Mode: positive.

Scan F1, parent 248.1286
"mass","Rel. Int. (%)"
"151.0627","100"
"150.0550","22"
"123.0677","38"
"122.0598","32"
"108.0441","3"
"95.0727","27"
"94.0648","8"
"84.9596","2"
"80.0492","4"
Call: Ion C14H18NO3+, likely [M+H]+ of C14H17NO3; structure open. tR 223 s.
Peak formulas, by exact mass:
94.0648 C6H8N+
122.0598 C7H8NO+
123.0677 C7H9NO+•
150.0550 C8H8NO2+ (loss of C6H10O)
151.0627 C8H9NO2+•
Possible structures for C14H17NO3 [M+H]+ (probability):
Cc1ncc2c(c1O)C(C1CCCCC1=O)OC2 (28%)
C#CCOc1c(C)ncc2c1COC(C)(C)OC2 (5%)
none of these (67%)

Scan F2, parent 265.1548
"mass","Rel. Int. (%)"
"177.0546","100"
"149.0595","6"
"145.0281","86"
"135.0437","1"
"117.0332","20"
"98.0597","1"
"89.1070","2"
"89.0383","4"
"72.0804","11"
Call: [M+H]+, C14H20N2O3, COc1cc(C=CC(=O)NCCCCN)ccc1O, Feruloylputrescine [level 2]. (Cinnamic acids and derivatives). tR 189 s.
Peak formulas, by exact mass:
72.0804 C4H10N+ (piece *CCCCN)
89.0383 C7H5+
89.1070 C4H13N2+ (piece *NCCCCN)
98.0597 C5H8NO+
117.0332 C8H5O+
135.0437 C8H7O2+
145.0281 C9H5O2+
149.0595 C9H9O2+ (piece *C=Cc1ccc(O)c(OC)c1)
177.0546 C10H9O3+ feruloyl acylium

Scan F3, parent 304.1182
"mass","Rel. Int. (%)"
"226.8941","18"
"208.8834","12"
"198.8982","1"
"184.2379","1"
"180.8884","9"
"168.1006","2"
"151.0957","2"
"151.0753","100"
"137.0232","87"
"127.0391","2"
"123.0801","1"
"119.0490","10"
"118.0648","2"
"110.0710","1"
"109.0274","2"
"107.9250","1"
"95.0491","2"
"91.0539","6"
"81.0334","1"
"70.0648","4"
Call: Composition C16H18NO5+; not identified further. tR 228 s.
Peak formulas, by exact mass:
70.0648 C4H8N+
91.0539 C7H7+
119.0490 C8H7O+
137.0232 C7H5O3+
151.0753 C9H11O2+

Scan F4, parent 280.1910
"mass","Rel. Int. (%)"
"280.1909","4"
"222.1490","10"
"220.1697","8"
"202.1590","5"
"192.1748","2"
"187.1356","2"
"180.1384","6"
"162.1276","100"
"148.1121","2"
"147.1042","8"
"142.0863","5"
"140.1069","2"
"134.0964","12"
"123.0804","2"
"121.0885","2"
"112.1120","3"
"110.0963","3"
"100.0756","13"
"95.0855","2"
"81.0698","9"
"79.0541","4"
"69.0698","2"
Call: Ion C16H26NO3+, likely [M+H]+ of C16H25NO3; structure open. tR 211 s.
Peak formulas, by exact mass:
81.0698 C6H9+
100.0756 C5H10NO+
134.0964 C9H12N+
142.0863 C7H12NO2+
162.1276 C11H16N+
180.1384 C11H18NO+
202.1590 C14H20N+ (loss of C2H6O3)
220.1697 C14H22NO+ (loss of C2H4O2)
222.1490 C13H20NO2+ (loss of C3H6O)
280.1909 C16H26NO3+ (precursor)

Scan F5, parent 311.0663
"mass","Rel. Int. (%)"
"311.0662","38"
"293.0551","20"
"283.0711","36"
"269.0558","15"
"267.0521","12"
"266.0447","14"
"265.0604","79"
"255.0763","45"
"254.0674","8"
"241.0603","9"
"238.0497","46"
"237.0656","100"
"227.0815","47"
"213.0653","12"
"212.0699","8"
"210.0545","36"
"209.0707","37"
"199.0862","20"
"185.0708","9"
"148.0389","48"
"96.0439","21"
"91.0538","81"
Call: Ion C16H11N2O5+, likely [M+H]+ of C16H10N2O5; structure open. tR 194 s.
Peak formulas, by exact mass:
148.0389 C8H6NO2+
209.0707 C13H9N2O+
210.0545 C13H8NO2+
212.0699 C13H10NO2+ (loss of C3HNO3)
213.0653 C12H9N2O2+ (loss of C4H2O3)
227.0815 C13H11N2O2+ (loss of C3O3)
237.0656 C14H9N2O2+ (loss of C2H2O3)
238.0497 C14H8NO3+ (loss of C2H3NO2)
241.0603 C13H9N2O3+ (loss of C3H2O2)
255.0763 C14H11N2O3+ (loss of C2O2)
265.0604 C15H9N2O3+ (loss of CH2O2)
266.0447 C15H8NO4+ (loss of CH3NO)
267.0521 C15H9NO4+•
269.0558 C14H9N2O4+ (loss of C2H2O)
283.0711 C15H11N2O4+ (loss of CO)
293.0551 C16H9N2O4+ (loss of H2O)
311.0662 C16H11N2O5+ (precursor)

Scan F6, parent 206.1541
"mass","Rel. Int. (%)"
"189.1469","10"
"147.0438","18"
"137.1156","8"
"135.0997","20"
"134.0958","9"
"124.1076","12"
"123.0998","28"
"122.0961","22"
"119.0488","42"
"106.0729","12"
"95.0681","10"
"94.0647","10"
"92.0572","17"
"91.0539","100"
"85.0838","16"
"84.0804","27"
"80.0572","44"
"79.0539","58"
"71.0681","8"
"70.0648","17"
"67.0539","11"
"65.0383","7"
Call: Composition C13H20NO+; not identified further. tR 206 s.
Peak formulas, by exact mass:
65.0383 C5H5+
67.0539 C5H7+
70.0648 C4H8N+
79.0539 C6H7+
84.0804 C5H10N+
91.0539 C7H7+
94.0647 C6H8N+
119.0488 C8H7O+ (loss of C5H13N)
122.0961 C8H12N+ (loss of C5H8O)
134.0958 C9H12N+ (loss of C4H8O)

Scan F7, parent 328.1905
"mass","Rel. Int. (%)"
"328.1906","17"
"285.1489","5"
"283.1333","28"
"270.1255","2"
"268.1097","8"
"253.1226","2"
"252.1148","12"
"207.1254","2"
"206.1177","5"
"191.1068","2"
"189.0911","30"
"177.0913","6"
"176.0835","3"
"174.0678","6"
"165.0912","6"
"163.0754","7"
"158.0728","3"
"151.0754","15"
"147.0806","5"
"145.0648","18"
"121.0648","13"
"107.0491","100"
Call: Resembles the [M+H]+ spectrum of Armepavine (COc1cc2c(cc1OC)C(Cc1ccc(O)cc1)N(C)CC2, m/z 314.1751); the precursor differs by +CH2. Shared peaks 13, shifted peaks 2. Ion C20H26NO3+, neutral C20H25NO3. Probably one more CH2 (methylated form or homolog); the site is not known. Treat the relationship as a lead only. tR 239 s.
Peak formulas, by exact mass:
107.0491 C7H7O+
121.0648 C8H9O+
145.0648 C10H9O+
147.0806 C10H11O+
151.0754 C9H11O2+
163.0754 C10H11O2+
165.0912 C10H13O2+
177.0913 C11H13O2+
189.0911 C12H13O2+
191.1068 C12H15O2+
206.1177 C12H16NO2+
252.1148 C17H16O2+•
283.1333 C18H19O3+ (loss of C2H7N)
285.1489 C18H21O3+ (loss of C2H5N)
328.1906 C20H26NO3+ (precursor)

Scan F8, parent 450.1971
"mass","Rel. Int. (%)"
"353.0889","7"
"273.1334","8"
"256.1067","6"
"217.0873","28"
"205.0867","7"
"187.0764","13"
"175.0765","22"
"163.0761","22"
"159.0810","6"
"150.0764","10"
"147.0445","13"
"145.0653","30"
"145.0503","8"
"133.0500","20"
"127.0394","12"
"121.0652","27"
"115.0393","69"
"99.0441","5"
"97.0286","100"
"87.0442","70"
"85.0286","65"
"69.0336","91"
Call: Composition C19H32NO11+; not identified further. Likely class: Phenols. tR 190 s.
Peak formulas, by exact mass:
69.0336 C4H5O+
85.0286 C4H5O2+
87.0442 C4H7O2+
97.0286 C5H5O2+
99.0441 C5H7O2+
115.0393 C5H7O3+
121.0652 C8H9O+
127.0394 C6H7O3+
133.0500 C5H9O4+
145.0653 C10H9O+
147.0445 C9H7O2+
150.0764 C5H12NO4+
217.0873 C16H11N+•
273.1334 C13H21O6+

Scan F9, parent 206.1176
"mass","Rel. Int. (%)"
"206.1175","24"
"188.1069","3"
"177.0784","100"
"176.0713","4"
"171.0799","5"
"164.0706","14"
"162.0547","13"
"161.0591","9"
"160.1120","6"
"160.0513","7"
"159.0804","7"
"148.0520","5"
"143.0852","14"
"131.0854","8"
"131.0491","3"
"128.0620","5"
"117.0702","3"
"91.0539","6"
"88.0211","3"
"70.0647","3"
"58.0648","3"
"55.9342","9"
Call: Ion C12H16NO2+, likely [M+H]+ of C12H15NO2; structure open. tR 232 s.
Peak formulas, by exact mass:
91.0539 C7H7+
131.0854 C10H11+ (loss of C2H5NO2)
143.0852 C11H11+ (loss of CH5NO2)
159.0804 C11H11O+ (loss of CH5NO)
160.1120 C11H14N+ (loss of CH2O2)
161.0591 C10H9O2+ (loss of C2H7N)
162.0547 C9H8NO2+ (loss of C3H8)
164.0706 C9H10NO2+ (loss of C3H6)
171.0799 C12H11O+ (loss of H2O + NH3)
177.0784 C10H11NO2+•
206.1175 C12H16NO2+ (precursor)
Possible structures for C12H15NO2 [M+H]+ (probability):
CCCC1=NCCc2cc(O)c(O)cc21 (in silico) (12%)
none of these (88%)

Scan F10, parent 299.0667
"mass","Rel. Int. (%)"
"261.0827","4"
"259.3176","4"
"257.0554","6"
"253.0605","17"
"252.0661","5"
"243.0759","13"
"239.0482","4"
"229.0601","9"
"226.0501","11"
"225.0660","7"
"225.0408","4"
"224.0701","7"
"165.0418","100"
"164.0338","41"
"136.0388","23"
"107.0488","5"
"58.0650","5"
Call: Ion C15H11N2O5+, likely [M+H]+ of C15H10N2O5; structure open. tR 226 s.
Peak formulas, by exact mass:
107.0488 C7H7O+
136.0388 C7H6NO2+
164.0338 C8H6NO3+
165.0418 C8H7NO3+•
224.0701 C14H10NO2+ (loss of CHNO3)
225.0660 C13H9N2O2+ (loss of C2H2O3)
226.0501 C13H8NO3+ (loss of C2H3NO2)
229.0601 C12H9N2O3+ (loss of C3H2O2)
243.0759 C13H11N2O3+ (loss of C2O2)
253.0605 C14H9N2O3+ (loss of CH2O2)
257.0554 C13H9N2O4+ (loss of C2H2O)

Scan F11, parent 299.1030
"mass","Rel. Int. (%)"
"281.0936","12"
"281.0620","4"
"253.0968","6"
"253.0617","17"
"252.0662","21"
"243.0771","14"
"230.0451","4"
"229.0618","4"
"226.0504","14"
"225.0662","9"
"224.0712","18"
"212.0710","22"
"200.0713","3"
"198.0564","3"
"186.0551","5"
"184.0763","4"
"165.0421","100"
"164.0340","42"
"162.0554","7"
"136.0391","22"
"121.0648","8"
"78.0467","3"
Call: Ion C16H15N2O4+, likely [M+H]+ of C16H14N2O4; structure open. tR 226 s.
Peak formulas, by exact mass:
121.0648 C8H9O+
136.0391 C7H6NO2+
162.0554 C9H8NO2+
164.0340 C8H6NO3+
165.0421 C8H7NO3+•
186.0551 C11H8NO2+
225.0662 C13H9N2O2+ (loss of C3H6O2)
230.0451 C12H8NO4+ (loss of C4H7N)
253.0968 C15H13N2O2+ (loss of CH2O2)

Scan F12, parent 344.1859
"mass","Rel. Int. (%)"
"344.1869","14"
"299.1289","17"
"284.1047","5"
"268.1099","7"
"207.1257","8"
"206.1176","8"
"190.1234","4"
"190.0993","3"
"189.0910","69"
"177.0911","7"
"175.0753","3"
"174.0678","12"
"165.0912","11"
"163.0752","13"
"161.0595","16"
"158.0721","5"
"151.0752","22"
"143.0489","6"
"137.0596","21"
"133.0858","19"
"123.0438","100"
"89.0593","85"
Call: Composition C20H26NO4+; not identified further. Likely class: Isoquinolines and derivatives. tR 210 s.
Peak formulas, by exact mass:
123.0438 C7H7O2+
137.0596 C8H9O2+
143.0489 C10H7O+
151.0752 C9H11O2+
161.0595 C10H9O2+
163.0752 C10H11O2+
165.0912 C10H13O2+
174.0678 C11H10O2+•
177.0911 C11H13O2+
189.0910 C12H13O2+
206.1176 C12H16NO2+
344.1869 C20H26NO4+ (precursor)

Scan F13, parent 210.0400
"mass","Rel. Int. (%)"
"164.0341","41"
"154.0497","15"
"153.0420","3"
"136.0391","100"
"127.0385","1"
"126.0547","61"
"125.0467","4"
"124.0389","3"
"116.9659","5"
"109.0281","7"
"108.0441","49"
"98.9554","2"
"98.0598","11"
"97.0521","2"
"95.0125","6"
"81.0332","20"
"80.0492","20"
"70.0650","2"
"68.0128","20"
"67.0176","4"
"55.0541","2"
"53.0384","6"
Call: Ion C9H8NO5+, likely [M+H]+ of C9H7NO5; structure open. tR 192 s.
Peak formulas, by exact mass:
53.0384 C4H5+
67.0176 C4H3O+
68.0128 C3H2NO+
80.0492 C5H6N+
81.0332 C5H5O+
95.0125 C5H3O2+
108.0441 C6H6NO+
109.0281 C6H5O2+
126.0547 C6H8NO2+ (loss of C3O3)
136.0391 C7H6NO2+ (loss of C2H2O3)
154.0497 C7H8NO3+ (loss of C2O2)
164.0341 C8H6NO3+ (loss of CH2O2)

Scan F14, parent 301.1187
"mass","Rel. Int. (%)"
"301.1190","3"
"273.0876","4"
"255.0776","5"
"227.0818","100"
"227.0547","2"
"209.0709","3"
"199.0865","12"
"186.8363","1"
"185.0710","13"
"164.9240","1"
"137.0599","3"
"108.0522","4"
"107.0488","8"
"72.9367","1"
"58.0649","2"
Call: Tentative composition C16H17N2O4+. tR 216 s.
Peak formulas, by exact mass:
107.0488 C7H7O+
185.0710 C11H9N2O+
199.0865 C12H11N2O+
227.0818 C13H11N2O2+ (loss of C3H6O2)
301.1190 C16H17N2O4+ (precursor)

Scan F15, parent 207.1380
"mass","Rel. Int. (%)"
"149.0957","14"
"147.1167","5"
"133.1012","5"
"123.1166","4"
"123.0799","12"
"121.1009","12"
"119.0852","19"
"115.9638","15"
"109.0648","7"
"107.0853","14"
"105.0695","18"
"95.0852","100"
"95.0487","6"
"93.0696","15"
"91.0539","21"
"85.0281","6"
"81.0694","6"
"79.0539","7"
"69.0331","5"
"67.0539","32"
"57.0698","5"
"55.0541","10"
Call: Composition C13H19O2+; not identified further. tR 238 s.
Peak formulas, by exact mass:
55.0541 C4H7+
57.0698 C4H9+
67.0539 C5H7+
69.0331 C4H5O+
79.0539 C6H7+
81.0694 C6H9+
85.0281 C4H5O2+
91.0539 C7H7+
93.0696 C7H9+
95.0487 C6H7O+
95.0852 C7H11+
105.0695 C8H9+
107.0853 C8H11+
109.0648 C7H9O+ (loss of C6H10O)
119.0852 C9H11+ (loss of C4H8O2)
121.1009 C9H13+ (loss of C4H6O2)
123.0799 C8H11O+ (loss of C5H8O)
133.1012 C10H13+ (loss of C3H6O2)
147.1167 C11H15+ (loss of C2H4O2)
149.0957 C10H13O+ (loss of C3H6O)

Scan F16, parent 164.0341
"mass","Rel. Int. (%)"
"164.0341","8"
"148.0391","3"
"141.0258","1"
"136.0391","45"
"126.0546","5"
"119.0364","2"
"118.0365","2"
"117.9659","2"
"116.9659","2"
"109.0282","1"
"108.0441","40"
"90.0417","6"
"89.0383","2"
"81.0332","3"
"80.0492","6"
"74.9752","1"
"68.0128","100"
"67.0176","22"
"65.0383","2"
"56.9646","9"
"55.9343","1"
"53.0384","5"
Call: Composition C8H6NO3+; not identified further. tR 193 s.
Peak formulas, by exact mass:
67.0176 C4H3O+ (loss of C4H3NO2)
68.0128 C3H2NO+ (loss of C5H4O2)
80.0492 C5H6N+ (loss of C3O3)
108.0441 C6H6NO+ (loss of C2O2)
136.0391 C7H6NO2+ (loss of CO)
164.0341 C8H6NO3+ (precursor)

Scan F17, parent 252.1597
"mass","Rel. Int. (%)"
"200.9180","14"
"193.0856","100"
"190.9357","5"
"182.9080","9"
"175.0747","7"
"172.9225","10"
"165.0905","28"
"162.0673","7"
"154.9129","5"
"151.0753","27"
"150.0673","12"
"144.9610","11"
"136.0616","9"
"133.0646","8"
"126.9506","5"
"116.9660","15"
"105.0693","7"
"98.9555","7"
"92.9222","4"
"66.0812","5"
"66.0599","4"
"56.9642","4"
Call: Composition C14H22NO3+; not identified further. tR 209 s.
Peak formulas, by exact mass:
105.0693 C8H9+
133.0646 C9H9O+
150.0673 C9H10O2+•
151.0753 C9H11O2+
165.0905 C10H13O2+ (loss of C4H9NO)
175.0747 C11H11O2+ (loss of C3H11NO)
193.0856 C11H13O3+ (loss of C3H9N)

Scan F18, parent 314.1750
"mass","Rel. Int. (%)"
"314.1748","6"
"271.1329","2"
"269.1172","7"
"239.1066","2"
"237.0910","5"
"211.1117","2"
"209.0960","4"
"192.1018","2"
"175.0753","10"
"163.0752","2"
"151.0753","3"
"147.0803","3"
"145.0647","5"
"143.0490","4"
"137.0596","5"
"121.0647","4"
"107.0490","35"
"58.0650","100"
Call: Composition C19H24NO3+; not identified further. Likely class: Isoquinolines and derivatives. tR 206 s.
Peak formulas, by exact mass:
58.0650 C3H8N+
107.0490 C7H7O+
121.0647 C8H9O+
137.0596 C8H9O2+
143.0490 C10H7O+
145.0647 C10H9O+
175.0753 C11H11O2+
237.0910 C16H13O2+ (loss of C3H11NO)
269.1172 C17H17O3+ (loss of C2H7N)
314.1748 C19H24NO3+ (precursor)

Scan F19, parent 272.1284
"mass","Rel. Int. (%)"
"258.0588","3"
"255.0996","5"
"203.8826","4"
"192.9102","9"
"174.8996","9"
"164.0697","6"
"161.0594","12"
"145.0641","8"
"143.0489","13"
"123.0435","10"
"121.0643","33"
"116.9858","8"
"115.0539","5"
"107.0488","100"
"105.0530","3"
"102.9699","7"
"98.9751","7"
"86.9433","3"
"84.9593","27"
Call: Composition C16H18NO3+; not identified further. Likely class: Isoquinolines and derivatives. tR 208 s.
Peak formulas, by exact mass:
107.0488 C7H7O+
115.0539 C9H7+
121.0643 C8H9O+
123.0435 C7H7O2+
143.0489 C10H7O+
145.0641 C10H9O+
161.0594 C10H9O2+
164.0697 C9H10NO2+

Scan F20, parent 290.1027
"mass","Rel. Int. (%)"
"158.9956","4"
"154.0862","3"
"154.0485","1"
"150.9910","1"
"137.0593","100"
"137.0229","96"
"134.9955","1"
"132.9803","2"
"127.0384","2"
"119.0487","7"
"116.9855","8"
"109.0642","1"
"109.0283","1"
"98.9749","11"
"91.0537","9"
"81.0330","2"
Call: Composition C15H16NO5+; not identified further. tR 195 s.
Peak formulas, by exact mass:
91.0537 C7H7+
119.0487 C8H7O+
137.0229 C7H5O3+
137.0593 C8H9O2+

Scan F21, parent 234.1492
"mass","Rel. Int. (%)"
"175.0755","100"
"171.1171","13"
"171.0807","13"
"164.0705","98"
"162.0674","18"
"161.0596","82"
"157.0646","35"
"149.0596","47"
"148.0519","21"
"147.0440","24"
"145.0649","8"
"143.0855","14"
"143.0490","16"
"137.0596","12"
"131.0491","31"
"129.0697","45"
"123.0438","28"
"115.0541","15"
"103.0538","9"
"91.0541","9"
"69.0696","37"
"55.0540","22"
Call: Composition C14H20NO2+; not identified further. tR 230 s.
Peak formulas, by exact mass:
55.0540 C4H7+
69.0696 C5H9+
91.0541 C7H7+
103.0538 C8H7+
115.0541 C9H7+
123.0438 C7H7O2+
129.0697 C10H9+
131.0491 C9H7O+
137.0596 C8H9O2+ (loss of C6H11N)
143.0855 C11H11+ (loss of C3H9NO2)
145.0649 C10H9O+ (loss of C4H11NO)
147.0440 C9H7O2+ (loss of C5H13N)
148.0519 C9H8O2+•
149.0596 C9H9O2+ (loss of C5H11N)
157.0646 C11H9O+ (loss of C3H11NO)
161.0596 C10H9O2+ (loss of C4H11N)
162.0674 C10H10O2+•
164.0705 C9H10NO2+ (loss of C5H10)
171.0807 C12H11O+ (loss of C2H9NO)
171.1171 C13H15+ (loss of CH5NO2)
175.0755 C11H11O2+ (loss of C3H9N)

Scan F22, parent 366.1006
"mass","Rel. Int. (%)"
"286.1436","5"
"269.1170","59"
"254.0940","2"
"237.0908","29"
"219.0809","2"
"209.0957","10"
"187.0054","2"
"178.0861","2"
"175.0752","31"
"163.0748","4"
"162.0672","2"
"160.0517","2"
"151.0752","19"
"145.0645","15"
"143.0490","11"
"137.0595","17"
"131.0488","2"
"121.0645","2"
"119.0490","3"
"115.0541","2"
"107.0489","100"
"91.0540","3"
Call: Composition C17H20NO6S+; not identified further. Likely class: Isoquinolines and derivatives. tR 216 s.
Peak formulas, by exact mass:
107.0489 C7H7O+
137.0595 C8H9O2+
143.0490 C10H7O+
145.0645 C10H9O+
151.0752 C9H11O2+
163.0748 C10H11O2+
175.0752 C11H11O2+
209.0957 C15H13O+
237.0908 C16H13O2+
269.1170 C17H17O3+ (loss of H3NO3S)
286.1436 C17H20NO3+ (loss of SO3)

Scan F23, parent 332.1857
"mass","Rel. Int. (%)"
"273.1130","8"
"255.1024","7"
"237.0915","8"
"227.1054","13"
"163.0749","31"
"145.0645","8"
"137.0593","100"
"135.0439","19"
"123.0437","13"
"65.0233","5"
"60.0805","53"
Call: Composition C19H26NO4+; not identified further. tR 213 s.
Peak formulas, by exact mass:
60.0805 C3H10N+
65.0233 CH5O3+
123.0437 C7H7O2+
135.0439 C8H7O2+
137.0593 C8H9O2+
145.0645 C10H9O+
163.0749 C10H11O2+
227.1054 C15H15O2+

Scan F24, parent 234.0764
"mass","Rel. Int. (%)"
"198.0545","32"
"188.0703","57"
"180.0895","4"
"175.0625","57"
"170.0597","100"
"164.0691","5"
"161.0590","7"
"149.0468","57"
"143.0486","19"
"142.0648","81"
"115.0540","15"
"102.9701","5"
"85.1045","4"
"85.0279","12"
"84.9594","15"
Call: Ion C12H12NO4+, likely [M+H]+ of C12H11NO4; structure open. tR 232 s.
Peak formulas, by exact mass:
85.0279 C4H5O2+
115.0540 C9H7+
142.0648 C10H8N+ (loss of C2H4O4)
143.0486 C10H7O+ (loss of C2H5NO3)
149.0468 C8H7NO2+•
161.0590 C10H9O2+ (loss of C2H3NO2)
170.0597 C11H8NO+ (loss of CH2O2 + H2O)
175.0625 C10H9NO2+•
188.0703 C11H10NO2+ (loss of CH2O2)
198.0545 C12H8NO2+ (loss of 2 H2O)

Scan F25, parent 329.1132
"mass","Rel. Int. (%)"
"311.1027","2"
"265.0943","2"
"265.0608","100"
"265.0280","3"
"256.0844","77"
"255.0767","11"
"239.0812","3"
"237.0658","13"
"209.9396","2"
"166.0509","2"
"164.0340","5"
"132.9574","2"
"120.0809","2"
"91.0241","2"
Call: Level 4: C17H16N2O5 | [M+H]+. tR 206 s.
Peak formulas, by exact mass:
164.0340 C8H6NO3+
237.0658 C14H9N2O2+ (loss of C3H8O3)
255.0767 C14H11N2O3+ (loss of C3H6O2)
256.0844 C14H12N2O3+•
265.0608 C15H9N2O3+ (loss of C2H8O2)

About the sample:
Organism or sample type: Piper fimbriulatum
Run details: method: Orbitrap ID-X, LC-MS/MS
Data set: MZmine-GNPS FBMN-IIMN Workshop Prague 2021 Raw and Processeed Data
